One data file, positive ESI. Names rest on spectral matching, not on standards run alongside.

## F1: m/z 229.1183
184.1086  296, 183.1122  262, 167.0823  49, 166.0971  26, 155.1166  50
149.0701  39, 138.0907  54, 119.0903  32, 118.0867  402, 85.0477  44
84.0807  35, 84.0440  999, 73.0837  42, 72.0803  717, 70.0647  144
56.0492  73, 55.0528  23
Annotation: Ion formula C10H17N2O4+; adduct and structure open. Likely class: Carboxylic acids and derivatives. Elutes at 1.9 min.
Candidates for C10H16N2O4 [M+H]+, with the chance of each: Pyroglutamylvaline, CC(C)C(NC(=O)C1CCC(=O)N1)C(=O)O: 29%; 3-(3,6-dioxo-5-propan-2-ylpiperazin-2-yl)propanoic acid, CC(C)C1NC(=O)C(CCC(=O)O)NC1=O: 7%; other: 64%
Annotated peaks: 56.0492: C3H6N+; 70.0647: C4H8N+; 72.0803: C4H10N+; 84.0440: C4H6NO+; 118.0867: C5H12NO2+; 138.0907: C8H12NO+ (loss of C2H5NO3); 167.0823: C8H11N2O2+ (loss of C2H6O2); 183.1122: C9H15N2O2+ (loss of CH2O2)

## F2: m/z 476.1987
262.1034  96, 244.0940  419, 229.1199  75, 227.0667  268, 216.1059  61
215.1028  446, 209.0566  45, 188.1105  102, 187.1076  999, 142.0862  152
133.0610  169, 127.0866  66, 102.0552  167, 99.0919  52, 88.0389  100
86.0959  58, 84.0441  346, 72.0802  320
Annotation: C18H30N5O10+; most likely C18H29N5O10 as [M+H]+. No structure assigned. Likely class: Polypeptides. Elutes at 1.9 min.
Candidates for C18H29N5O10 [M+H]+, with the chance of each: CC(C)C(NC(=O)C(N)CC(=O)O)C(=O)NC(CCC(=O)O)C(=O)NC(CC(N)=O)C(=O)O (in silico): 20%; other: 80%
Annotated peaks: 72.0802: C4H10N+; 84.0441: C4H6NO+; 86.0959: C5H12N+; 88.0389: C3H6NO2+; 99.0919: C5H11N2+; 102.0552: C4H8NO2+; 127.0866: C6H11N2O+; 133.0610: C4H9N2O3+; 142.0862: C7H12NO2+; 187.1076: C8H15N2O3+; 209.0566: C9H9N2O4+; 215.1028: C9H15N2O4+; 227.0667: C9H11N2O5+; 262.1034: C9H16N3O6+

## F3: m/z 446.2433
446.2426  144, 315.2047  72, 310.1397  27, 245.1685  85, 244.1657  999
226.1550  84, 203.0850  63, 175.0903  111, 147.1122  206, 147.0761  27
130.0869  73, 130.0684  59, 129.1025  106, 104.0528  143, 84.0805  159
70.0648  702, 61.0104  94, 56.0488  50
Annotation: C19H36N5O5S+; most likely C19H35N5O5S as [M+H]+. No structure assigned. Likely class: Polypeptides. Elutes at 1.9 min.
Candidates for C19H35N5O5S [M+H]+, with the chance of each: CSCCC(N)C(=O)NC(C)C(=O)N1CCCC1C(=O)NC(CCCCN)C(=O)O (in silico): 23%; other: 77%
Annotated peaks: 56.0488: C3H6N+; 61.0104: C2H5S+; 70.0648: C4H8N+; 84.0805: C5H10N+; 104.0528: C4H10NS+; 129.1025: C6H13N2O+; 130.0684: C6H12NS+; 130.0869: C6H12NO2+; 147.1122: C6H15N2O2+; 175.0903: C7H15N2OS+; 226.1550: C11H20N3O2+; 244.1657: C11H22N3O3+; 446.2426: C19H36N5O5S+ (precursor)

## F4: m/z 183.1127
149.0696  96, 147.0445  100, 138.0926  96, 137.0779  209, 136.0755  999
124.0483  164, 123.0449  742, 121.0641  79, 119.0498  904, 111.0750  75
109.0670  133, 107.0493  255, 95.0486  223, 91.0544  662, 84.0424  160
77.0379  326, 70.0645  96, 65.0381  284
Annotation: Ion formula C9H15N2O2+; adduct and structure open. Possibly formed in the source. Elutes at 1.9 min.
Annotated peaks: 65.0381: C5H5+; 70.0645: C4H8N+; 77.0379: C6H5+; 91.0544: C7H7+ (loss of C2H8N2O2); 95.0486: C6H7O+ (loss of C3H8N2O); 107.0493: C7H7O+ (loss of C2H8N2O); 119.0498: C8H7O+ (loss of CH8N2O); 121.0641: C8H9O+ (loss of CH6N2O); 123.0449: C7H7O2+ (loss of C2H8N2); 136.0755: C8H10NO+ (loss of CH5NO)

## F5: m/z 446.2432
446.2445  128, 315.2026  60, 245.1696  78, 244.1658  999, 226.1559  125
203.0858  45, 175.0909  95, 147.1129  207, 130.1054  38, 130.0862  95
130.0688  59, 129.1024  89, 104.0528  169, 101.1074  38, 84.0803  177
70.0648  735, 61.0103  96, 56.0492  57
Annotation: C19H36N5O5S+; most likely C19H35N5O5S as [M+H]+. No structure assigned. Likely class: Polypeptides. Elutes at 1.9 min.
Candidates for C19H35N5O5S [M+H]+, with the chance of each: CSCCC(N)C(=O)NC(C)C(=O)N1CCCC1C(=O)NC(CCCCN)C(=O)O (in silico): 23%; other: 77%
Annotated peaks: 56.0492: C3H6N+; 61.0103: C2H5S+; 70.0648: C4H8N+; 84.0803: C5H10N+; 104.0528: C4H10NS+; 129.1024: C6H13N2O+; 130.0688: C6H12NS+; 130.0862: C6H12NO2+; 147.1129: C6H15N2O2+; 175.0909: C7H15N2OS+; 226.1559: C11H20N3O2+; 244.1658: C11H22N3O3+; 315.2026: C14H27N4O4+; 446.2445: C19H36N5O5S+ (precursor)

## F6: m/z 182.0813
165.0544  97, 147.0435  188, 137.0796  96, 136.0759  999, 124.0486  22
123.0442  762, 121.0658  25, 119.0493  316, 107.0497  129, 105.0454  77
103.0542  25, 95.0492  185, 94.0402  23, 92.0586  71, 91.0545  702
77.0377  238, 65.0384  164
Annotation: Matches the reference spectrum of Tyrosine. Formula C9H11NO3, ion [M+H]+, structure NC(Cc1ccc(O)cc1)C(=O)O. (Organic acids and derivatives / Carboxylic acids and derivatives). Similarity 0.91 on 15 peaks. Elutes at 1.9 min.
Annotated peaks: 65.0384: C5H5+; 77.0377: C6H5+ phenyl; 91.0545: C7H7+ benzyl/tropylium; 95.0492: C6H7O+ from *c1ccc(O)cc1; 103.0542: C8H7+ (loss of CH5NO3); 107.0497: C7H7O+ hydroxybenzyl; 119.0493: C8H7O+ (loss of CH5NO2); 121.0658: C8H9O+ (loss of CH3NO2); 123.0442: C7H7O2+ (loss of C2H5NO); 136.0759: C8H10NO+ tyrosine immonium; 147.0435: C9H7O2+ (loss of H2O + NH3); 165.0544: C9H9O3+ (loss of NH3)

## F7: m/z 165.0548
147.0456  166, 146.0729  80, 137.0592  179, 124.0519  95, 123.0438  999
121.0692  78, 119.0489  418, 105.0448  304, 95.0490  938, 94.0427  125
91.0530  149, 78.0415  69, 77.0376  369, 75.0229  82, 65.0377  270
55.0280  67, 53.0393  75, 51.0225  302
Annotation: Ion formula C9H9O3+; adduct and structure open. Elutes at 1.9 min.
Annotated peaks: 51.0225: C4H3+; 53.0393: C4H5+; 65.0377: C5H5+; 77.0376: C6H5+ (loss of C3H4O3); 95.0490: C6H7O+ (loss of C3H2O2); 119.0489: C8H7O+ (loss of CH2O2); 123.0438: C7H7O2+ (loss of C2H2O); 137.0592: C8H9O2+ (loss of CO)

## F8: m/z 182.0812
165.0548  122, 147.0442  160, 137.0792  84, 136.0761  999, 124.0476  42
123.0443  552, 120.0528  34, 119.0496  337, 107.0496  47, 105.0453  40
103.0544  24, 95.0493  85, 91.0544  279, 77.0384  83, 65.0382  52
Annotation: [M+H]+ of Tyrosine (C9H11NO3); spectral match. NC(Cc1ccc(O)cc1)C(=O)O. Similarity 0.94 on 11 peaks. Elutes at 1.9 min.
Annotated peaks: 65.0382: C5H5+; 77.0384: C6H5+; 91.0544: C7H7+ (loss of C2H5NO3); 95.0493: C6H7O+ (loss of C3H5NO2); 103.0544: C8H7+ (loss of CH5NO3); 107.0496: C7H7O+ (loss of C2H5NO2); 119.0496: C8H7O+ (loss of CH5NO2); 123.0443: C7H7O2+ (loss of C2H5NO); 136.0761: C8H10NO+ (loss of CH2O2); 147.0442: C9H7O2+ (loss of H2O + NH3); 165.0548: C9H9O3+ (loss of NH3)

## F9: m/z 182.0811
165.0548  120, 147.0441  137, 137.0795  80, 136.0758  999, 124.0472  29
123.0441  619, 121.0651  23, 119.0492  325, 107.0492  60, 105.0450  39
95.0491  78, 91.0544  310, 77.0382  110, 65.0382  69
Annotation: Level 2: Tyrosine | C9H11NO3 | [M+H]+ | NC(Cc1ccc(O)cc1)C(=O)O Stereochemistry is not determined. Belongs to Organic acids and derivatives > Carboxylic acids and derivatives. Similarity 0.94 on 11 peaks. Elutes at 1.9 min.
Annotated peaks: 65.0382: C5H5+; 77.0382: C6H5+; 91.0544: C7H7+ (loss of C2H5NO3); 95.0491: C6H7O+ (loss of C3H5NO2); 107.0492: C7H7O+ (loss of C2H5NO2); 119.0492: C8H7O+ (loss of CH5NO2); 121.0651: C8H9O+ (loss of CH3NO2); 123.0441: C7H7O2+ (loss of C2H5NO); 136.0758: C8H10NO+ (loss of CH2O2); 147.0441: C9H7O2+ (loss of H2O + NH3); 165.0548: C9H9O3+ (loss of NH3)

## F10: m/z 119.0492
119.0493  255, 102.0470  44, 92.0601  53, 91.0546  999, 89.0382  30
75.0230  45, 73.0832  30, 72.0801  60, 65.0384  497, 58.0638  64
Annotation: Ion formula C8H7O+; adduct and structure open. Possibly formed in the source. Elutes at 1.9 min.
Annotated peaks: 65.0384: C5H5+ (loss of C3H2O); 91.0546: C7H7+ (loss of CO); 119.0493: C8H7O+ (precursor)

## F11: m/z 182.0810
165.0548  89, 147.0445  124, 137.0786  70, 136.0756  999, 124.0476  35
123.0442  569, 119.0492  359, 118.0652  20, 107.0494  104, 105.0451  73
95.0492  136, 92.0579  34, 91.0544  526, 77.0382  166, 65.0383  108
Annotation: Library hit: Tyrosine; C9H11NO3; [M+H]+; NC(Cc1ccc(O)cc1)C(=O)O. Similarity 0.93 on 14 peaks. Elutes at 2.0 min.
Annotated peaks: 65.0383: C5H5+; 77.0382: C6H5+ phenyl; 91.0544: C7H7+ benzyl/tropylium; 95.0492: C6H7O+ from *c1ccc(O)cc1; 107.0494: C7H7O+ hydroxybenzyl; 118.0652: C8H8N+ (loss of CH2O2 + H2O); 119.0492: C8H7O+ (loss of CH5NO2); 123.0442: C7H7O2+ (loss of C2H5NO); 136.0756: C8H10NO+ tyrosine immonium; 147.0445: C9H7O2+ (loss of H2O + NH3); 165.0548: C9H9O3+ (loss of NH3)

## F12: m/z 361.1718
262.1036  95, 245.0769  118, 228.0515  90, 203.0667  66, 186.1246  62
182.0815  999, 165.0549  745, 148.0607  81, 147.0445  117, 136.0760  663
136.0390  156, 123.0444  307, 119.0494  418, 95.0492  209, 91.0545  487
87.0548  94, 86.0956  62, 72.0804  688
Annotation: Ion formula C14H25N4O7+; adduct and structure open. Elutes at 2.0 min.
Annotated peaks: 72.0804: C4H10N+; 86.0956: C5H12N+; 87.0548: C3H7N2O+; 91.0545: C7H7+; 95.0492: C6H7O+; 119.0494: C8H7O+; 123.0444: C7H7O2+; 136.0390: C7H6NO2+; 136.0760: C8H10NO+; 147.0445: C9H7O2+; 148.0607: C5H10NO4+; 165.0549: C9H9O3+; 182.0815: C9H12NO3+; 186.1246: C8H16N3O2+; 203.0667: C7H11N2O5+; 245.0769: C9H13N2O6+; 262.1036: C9H16N3O6+ (loss of C5H9NO)

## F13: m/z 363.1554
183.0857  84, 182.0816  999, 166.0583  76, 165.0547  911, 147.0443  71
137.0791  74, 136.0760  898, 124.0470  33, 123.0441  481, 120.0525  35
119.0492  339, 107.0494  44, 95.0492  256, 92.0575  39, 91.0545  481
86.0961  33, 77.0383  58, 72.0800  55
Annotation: Ion formula C18H23N2O6+; adduct and structure open. Likely class: Carboxylic acids and derivatives. Elutes at 2.0 min.
Annotated peaks: 72.0800: C4H10N+; 77.0383: C6H5+; 91.0545: C7H7+; 95.0492: C6H7O+; 107.0494: C7H7O+; 119.0492: C8H7O+; 123.0441: C7H7O2+; 136.0760: C8H10NO+; 147.0443: C9H7O2+; 165.0547: C9H9O3+; 182.0816: C9H12NO3+

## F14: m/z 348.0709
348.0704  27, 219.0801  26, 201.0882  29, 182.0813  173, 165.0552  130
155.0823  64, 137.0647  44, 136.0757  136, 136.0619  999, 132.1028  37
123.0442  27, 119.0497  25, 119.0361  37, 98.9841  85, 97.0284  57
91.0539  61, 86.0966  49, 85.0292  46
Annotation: Tentative: 3'-AMP (C10H14N5O7P, [M+H]+), Nc1ncnc2c1ncn2C1OC(CO)C(OP(=O)(O)O)C1O, or a close isomer. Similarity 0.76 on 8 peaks. Elutes at 2.0 min.
Annotated peaks: 85.0292: C4H5O2+; 97.0284: C5H5O2+; 98.9841: H4O4P+; 136.0619: C5H6N5+; 348.0704: C10H15N5O7P+ (precursor)

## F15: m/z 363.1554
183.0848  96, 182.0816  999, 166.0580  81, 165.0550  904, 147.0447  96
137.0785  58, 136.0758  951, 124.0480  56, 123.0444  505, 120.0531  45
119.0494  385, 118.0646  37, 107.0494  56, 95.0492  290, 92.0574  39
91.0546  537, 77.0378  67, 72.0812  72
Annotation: Ion formula C18H23N2O6+; adduct and structure open. Likely class: Carboxylic acids and derivatives. Elutes at 2.0 min.
Annotated peaks: 72.0812: C4H10N+; 77.0378: C6H5+; 91.0546: C7H7+; 95.0492: C6H7O+; 107.0494: C7H7O+; 119.0494: C8H7O+; 123.0444: C7H7O2+; 136.0758: C8H10NO+; 147.0447: C9H7O2+; 165.0550: C9H9O3+; 182.0816: C9H12NO3+

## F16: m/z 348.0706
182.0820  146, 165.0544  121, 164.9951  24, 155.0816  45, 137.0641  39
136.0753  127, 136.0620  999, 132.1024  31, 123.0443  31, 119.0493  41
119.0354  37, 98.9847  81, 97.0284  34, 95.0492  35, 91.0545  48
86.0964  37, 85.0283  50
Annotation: Tentative: 3'-AMP (C10H14N5O7P, [M+H]+), Nc1ncnc2c1ncn2C1OC(CO)C(OP(=O)(O)O)C1O, or a close isomer. The spectrum does not separate it from adenosine 5'-monophosphate (Nc1ncnc2c1ncn2C1OC(COP(=O)(O)O)C(O)C1O). Class: Nucleosides, nucleotides, and analogues / Ribonucleoside 3'-phosphates. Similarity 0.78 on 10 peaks. Elutes at 2.0 min.
Annotated peaks: 85.0283: C4H5O2+; 97.0284: C5H5O2+; 119.0354: C5H3N4+; 136.0620: C5H6N5+; 164.9951: C4H6O5P+

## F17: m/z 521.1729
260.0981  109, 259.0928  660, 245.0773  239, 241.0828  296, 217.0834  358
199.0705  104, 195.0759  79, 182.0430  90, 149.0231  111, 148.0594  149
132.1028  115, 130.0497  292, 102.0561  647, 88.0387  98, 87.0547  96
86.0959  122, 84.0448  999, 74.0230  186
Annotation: C19H29N4O13+; most likely C19H28N4O13 as [M+H]+. No structure assigned. Elutes at 2.0 min.
Candidates for C19H28N4O13 [M+H]+, with the chance of each: NC(CC(=O)O)C(=O)NC(CCC(=O)O)C(=O)NC(CCC(=O)O)C(=O)NC(CCC(=O)O)C(=O)O (in silico): 7%; NC(CC(=O)NC(CCC(=O)O)C(=O)NC(CCC(=O)O)C(=O)NC(CCC(=O)O)C(=O)O)C(=O)O (in silico): 3%; other: 90%
Annotated peaks: 74.0230: C2H4NO2+; 84.0448: C4H6NO+; 86.0959: C5H12N+; 87.0547: C3H7N2O+; 88.0387: C3H6NO2+; 130.0497: C5H8NO3+; 132.1028: C6H14NO2+; 149.0231: C8H5O3+; 195.0759: C9H11N2O3+; 241.0828: C10H13N2O5+; 245.0773: C9H13N2O6+; 259.0928: C10H15N2O6+

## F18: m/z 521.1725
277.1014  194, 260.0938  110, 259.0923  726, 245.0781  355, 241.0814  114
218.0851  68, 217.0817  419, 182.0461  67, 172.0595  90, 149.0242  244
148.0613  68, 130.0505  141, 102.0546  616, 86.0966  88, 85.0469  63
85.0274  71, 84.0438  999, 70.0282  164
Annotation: C19H29N4O13+; most likely C19H28N4O13 as [M+H]+. No structure assigned. Likely class: Polypeptides. Elutes at 2.0 min.
Candidates for C19H28N4O13 [M+H]+, with the chance of each: NC(CC(=O)O)C(=O)NC(CCC(=O)O)C(=O)NC(CCC(=O)O)C(=O)NC(CCC(=O)O)C(=O)O (in silico): 7%; NC(CC(=O)NC(CCC(=O)O)C(=O)NC(CCC(=O)O)C(=O)NC(CCC(=O)O)C(=O)O)C(=O)O (in silico): 3%; other: 90%
Annotated peaks: 70.0282: C3H4NO+; 84.0438: C4H6NO+; 86.0966: C5H12N+; 102.0546: C4H8NO2+; 130.0505: C5H8NO3+; 148.0613: C5H10NO4+; 149.0242: C8H5O3+; 217.0817: C8H13N2O5+; 241.0814: C10H13N2O5+; 259.0923: C10H15N2O6+

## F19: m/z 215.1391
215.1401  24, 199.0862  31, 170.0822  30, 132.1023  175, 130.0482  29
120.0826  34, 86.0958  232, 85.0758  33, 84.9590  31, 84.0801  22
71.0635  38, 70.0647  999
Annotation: C10H19N2O3+; most likely C10H18N2O3 as [M+H]+. No structure assigned. Likely class: Carboxylic acids and derivatives. Elutes at 2.0 min.
Candidates for C10H18N2O3 [M+H]+, with the chance of each: H-Pro-Val-OH, CC(C)C(NC(=O)C1CCCN1)C(=O)O: 30%; other: 70%
Annotated peaks: 70.0647: C4H8N+; 86.0958: C5H12N+; 132.1023: C6H14NO2+ (loss of C4H5NO); 215.1401: C10H19N2O3+ (precursor)

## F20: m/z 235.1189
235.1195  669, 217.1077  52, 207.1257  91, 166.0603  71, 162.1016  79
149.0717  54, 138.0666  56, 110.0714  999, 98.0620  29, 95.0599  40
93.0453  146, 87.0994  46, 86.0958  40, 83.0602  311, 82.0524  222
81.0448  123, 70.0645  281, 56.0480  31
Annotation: [M+H]+, C11H14N4O2, O=C1NC(Cc2cnc[nH]2)C(=O)N2CCCC12, Cyclo(his-pro) [level 2]. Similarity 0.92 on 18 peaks. Elutes at 2.0 min.
Annotated peaks: 70.0645: C4H8N+; 81.0448: C4H5N2+; 83.0602: C4H7N2+; 93.0453: C5H5N2+; 95.0599: C5H7N2+; 110.0714: C5H8N3+; 138.0666: C6H8N3O+ (loss of C5H7NO); 149.0717: C8H9N2O+ (loss of C3H6N2O); 166.0603: C7H8N3O2+ (loss of C4H7N); 217.1077: C11H13N4O+ (loss of H2O); 235.1195: C11H15N4O2+ (precursor)

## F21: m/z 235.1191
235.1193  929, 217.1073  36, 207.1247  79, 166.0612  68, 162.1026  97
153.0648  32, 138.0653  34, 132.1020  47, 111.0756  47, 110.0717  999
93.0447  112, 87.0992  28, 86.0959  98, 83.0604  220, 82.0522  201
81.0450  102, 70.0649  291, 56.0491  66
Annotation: [M+H]+ of Cyclo(his-pro) (C11H14N4O2); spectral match. O=C1NC(Cc2cnc[nH]2)C(=O)N2CCCC12. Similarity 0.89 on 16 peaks. Elutes at 2.1 min.
Annotated peaks: 56.0491: C3H6N+; 70.0649: C4H8N+; 81.0450: C4H5N2+; 83.0604: C4H7N2+; 93.0447: C5H5N2+; 110.0717: C5H8N3+; 138.0653: C6H8N3O+ (loss of C5H7NO); 162.1026: C9H12N3+ (loss of C2H3NO2); 166.0612: C7H8N3O2+ (loss of C4H7N); 207.1247: C10H15N4O+ (loss of CO); 235.1193: C11H15N4O2+ (precursor)

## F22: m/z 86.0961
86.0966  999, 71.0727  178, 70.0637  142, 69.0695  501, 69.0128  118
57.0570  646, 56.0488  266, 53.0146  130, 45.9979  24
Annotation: Ion formula C5H12N+; adduct and structure open. Possibly formed in the source. Elutes at 2.1 min.
Annotated peaks: 56.0488: C3H6N+ (loss of C2H6); 69.0695: C5H9+ (loss of NH3); 86.0966: C5H12N+ (precursor)

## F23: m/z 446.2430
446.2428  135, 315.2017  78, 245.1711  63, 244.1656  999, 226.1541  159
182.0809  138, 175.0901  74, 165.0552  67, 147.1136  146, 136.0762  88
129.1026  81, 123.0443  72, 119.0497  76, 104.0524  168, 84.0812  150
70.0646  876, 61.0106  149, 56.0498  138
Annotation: C19H36N5O5S+; most likely C19H35N5O5S as [M+H]+. No structure assigned. Likely class: Polypeptides. Elutes at 2.1 min.
Candidates for C19H35N5O5S [M+H]+, with the chance of each: CSCCC(N)C(=O)NC(C)C(=O)N1CCCC1C(=O)NC(CCCCN)C(=O)O (in silico): 23%; other: 77%
Annotated peaks: 56.0498: C3H6N+; 61.0106: C2H5S+; 70.0646: C4H8N+; 84.0812: C5H10N+; 104.0524: C4H10NS+; 119.0497: C8H7O+; 123.0443: C7H7O2+; 129.1026: C6H13N2O+; 136.0762: C8H10NO+; 147.1136: C6H15N2O2+; 165.0552: C9H9O3+; 175.0901: C7H15N2OS+; 182.0809: C9H12NO3+; 244.1656: C11H22N3O3+; 315.2017: C14H27N4O4+; 446.2428: C19H36N5O5S+ (precursor)

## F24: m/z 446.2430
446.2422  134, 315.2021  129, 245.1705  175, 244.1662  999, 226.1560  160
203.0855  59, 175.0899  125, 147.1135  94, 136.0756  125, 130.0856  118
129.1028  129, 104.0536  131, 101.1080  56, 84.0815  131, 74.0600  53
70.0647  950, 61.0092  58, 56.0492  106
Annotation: C19H36N5O5S+; most likely C19H35N5O5S as [M+H]+. No structure assigned. Elutes at 2.1 min.
Candidates for C19H35N5O5S [M+H]+, with the chance of each: CSCCC(N)C(=O)NC(C)C(=O)N1CCCC1C(=O)NC(CCCCN)C(=O)O (in silico): 23%; other: 77%
Annotated peaks: 56.0492: C3H6N+; 70.0647: C4H8N+; 74.0600: C3H8NO+; 84.0815: C5H10N+; 101.1080: C5H13N2+; 104.0536: C4H10NS+; 129.1028: C6H13N2O+; 130.0856: C6H12NO2+; 136.0756: C8H10NO+; 147.1135: C6H15N2O2+; 175.0899: C7H15N2OS+; 226.1560: C11H20N3O2+; 244.1662: C11H22N3O3+; 315.2021: C14H27N4O4+; 446.2422: C19H36N5O5S+ (precursor)

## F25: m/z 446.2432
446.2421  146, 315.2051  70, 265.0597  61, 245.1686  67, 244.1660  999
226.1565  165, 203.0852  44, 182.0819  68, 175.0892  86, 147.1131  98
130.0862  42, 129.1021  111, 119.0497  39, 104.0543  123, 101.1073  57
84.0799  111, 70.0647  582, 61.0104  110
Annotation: C19H36N5O5S+; most likely C19H35N5O5S as [M+H]+. No structure assigned. Likely class: Polypeptides. Elutes at 2.1 min.
Candidates for C19H35N5O5S [M+H]+, with the chance of each: CSCCC(N)C(=O)NC(C)C(=O)N1CCCC1C(=O)NC(CCCCN)C(=O)O (in silico): 23%; other: 77%
Annotated peaks: 61.0104: C2H5S+; 70.0647: C4H8N+; 84.0799: C5H10N+; 101.1073: C5H13N2+; 129.1021: C6H13N2O+; 130.0862: C6H12NO2+; 147.1131: C6H15N2O2+; 175.0892: C7H15N2OS+; 182.0819: C9H12NO3+; 244.1660: C11H22N3O3+; 265.0597: C7H13N4O5S+; 446.2421: C19H36N5O5S+ (precursor)

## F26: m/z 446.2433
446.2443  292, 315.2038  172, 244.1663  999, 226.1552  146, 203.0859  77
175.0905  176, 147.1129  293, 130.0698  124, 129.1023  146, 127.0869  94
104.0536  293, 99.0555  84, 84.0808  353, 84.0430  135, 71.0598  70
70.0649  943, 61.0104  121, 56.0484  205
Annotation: C19H36N5O5S+; most likely C19H35N5O5S as [M+H]+. No structure assigned. Elutes at 2.1 min.
Candidates for C19H35N5O5S [M+H]+, with the chance of each: CSCCC(N)C(=O)NC(C)C(=O)N1CCCC1C(=O)NC(CCCCN)C(=O)O (in silico): 23%; other: 77%
Annotated peaks: 61.0104: C2H5S+; 70.0649: C4H8N+; 71.0598: C3H7N2+; 84.0808: C5H10N+; 99.0555: C4H7N2O+; 104.0536: C4H10NS+; 127.0869: C6H11N2O+; 129.1023: C6H13N2O+; 147.1129: C6H15N2O2+; 175.0905: C7H15N2OS+; 226.1552: C11H20N3O2+; 244.1663: C11H22N3O3+; 315.2038: C14H27N4O4+; 446.2443: C19H36N5O5S+ (precursor)

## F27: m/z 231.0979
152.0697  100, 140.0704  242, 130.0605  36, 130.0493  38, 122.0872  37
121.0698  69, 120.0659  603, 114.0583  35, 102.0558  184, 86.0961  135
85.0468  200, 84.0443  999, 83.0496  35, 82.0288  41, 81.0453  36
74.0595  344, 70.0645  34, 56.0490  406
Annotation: Ion formula C9H15N2O5+; adduct and structure open. Elutes at 2.1 min.
Candidates, with the chance of each: Glu-Thr, CC(O)C(NC(=O)C(N)CCC(=O)O)C(=O)O as [M+H-H2O]+: 15%; CC(O)C(NC(=O)C1CCC(=O)N1)C(=O)O as [M+H]+: 14%; other: 71%
Annotated peaks: 56.0490: C3H6N+; 74.0595: C3H8NO+; 82.0288: C4H4NO+; 84.0443: C4H6NO+; 86.0961: C5H12N+; 102.0558: C4H8NO2+; 120.0659: C4H10NO3+; 140.0704: C7H10NO2+ (loss of C2H5NO3)

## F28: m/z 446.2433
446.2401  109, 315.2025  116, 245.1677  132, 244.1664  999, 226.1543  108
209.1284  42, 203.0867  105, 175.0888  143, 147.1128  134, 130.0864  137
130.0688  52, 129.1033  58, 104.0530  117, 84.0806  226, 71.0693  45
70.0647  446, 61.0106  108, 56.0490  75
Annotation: C19H36N5O5S+; most likely C19H35N5O5S as [M+H]+. No structure assigned. Elutes at 2.1 min.
Candidates for C19H35N5O5S [M+H]+, with the chance of each: CSCCC(N)C(=O)NC(C)C(=O)N1CCCC1C(=O)NC(CCCCN)C(=O)O (in silico): 23%; other: 77%
Annotated peaks: 56.0490: C3H6N+; 61.0106: C2H5S+; 70.0647: C4H8N+; 84.0806: C5H10N+; 104.0530: C4H10NS+; 129.1033: C6H13N2O+; 130.0688: C6H12NS+; 130.0864: C6H12NO2+; 147.1128: C6H15N2O2+; 203.0867: C16H11+; 209.1284: C11H17N2O2+; 226.1543: C11H20N3O2+; 244.1664: C11H22N3O3+; 315.2025: C14H27N4O4+; 446.2401: C19H36N5O5S+ (precursor)

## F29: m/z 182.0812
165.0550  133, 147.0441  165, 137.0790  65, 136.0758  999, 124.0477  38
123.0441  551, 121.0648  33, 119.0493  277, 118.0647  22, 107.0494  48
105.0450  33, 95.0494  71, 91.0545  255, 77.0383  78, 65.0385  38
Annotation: Putatively Tyrosine (C9H11NO3, [M+H]+): NC(Cc1ccc(O)cc1)C(=O)O. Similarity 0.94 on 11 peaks. Elutes at 2.1 min.
Annotated peaks: 65.0385: C5H5+; 77.0383: C6H5+; 91.0545: C7H7+ (loss of C2H5NO3); 95.0494: C6H7O+ (loss of C3H5NO2); 107.0494: C7H7O+ (loss of C2H5NO2); 119.0493: C8H7O+ (loss of CH5NO2); 121.0648: C8H9O+ (loss of CH3NO2); 123.0441: C7H7O2+ (loss of C2H5NO); 136.0758: C8H10NO+ (loss of CH2O2); 147.0441: C9H7O2+ (loss of H2O + NH3); 165.0550: C9H9O3+ (loss of NH3)

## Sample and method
Organism: Pseudomonas aeruginosa
MS platform: timsTOF Pro
Preparation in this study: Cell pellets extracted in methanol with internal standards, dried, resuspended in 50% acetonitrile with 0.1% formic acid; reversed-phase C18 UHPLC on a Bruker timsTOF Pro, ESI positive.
Sample: strain: isolate CH2682; material: bacterial cell pellet; medium: LB medium; method: reversed-phase C18 LC-MS, ESI positive, timsTOF Pro; time: grown to OD600 about 2; extract: methanol
Title: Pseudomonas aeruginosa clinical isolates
Tags: Pseudomonas aeruginosa
